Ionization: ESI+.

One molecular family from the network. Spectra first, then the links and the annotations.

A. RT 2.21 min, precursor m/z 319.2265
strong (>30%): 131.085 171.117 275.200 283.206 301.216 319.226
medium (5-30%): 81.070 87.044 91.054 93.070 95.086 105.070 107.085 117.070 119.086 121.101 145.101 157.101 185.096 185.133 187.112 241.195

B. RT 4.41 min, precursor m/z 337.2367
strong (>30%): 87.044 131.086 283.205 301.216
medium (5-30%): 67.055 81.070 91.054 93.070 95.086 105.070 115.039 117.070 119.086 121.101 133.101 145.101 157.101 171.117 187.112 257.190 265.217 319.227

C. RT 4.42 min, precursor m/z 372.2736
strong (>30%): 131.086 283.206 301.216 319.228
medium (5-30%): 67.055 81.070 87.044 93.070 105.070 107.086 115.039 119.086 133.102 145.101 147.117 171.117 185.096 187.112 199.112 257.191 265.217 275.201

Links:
C - B: 35.037 (+H5NO)
C - A: 53.047 (+H7NO2)

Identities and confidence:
C: Level 3: C20H34O5 | [M+NH4]+ | dinoprost or isomer | CCCCCC(O)C=CC1C(O)CC(O)C1CC=CCCCC(=O)O
B: Composition C20H33O4+; not identified further. Confidence 1.00.
A: Composition C20H31O3+; not identified further. Confidence 1.00.
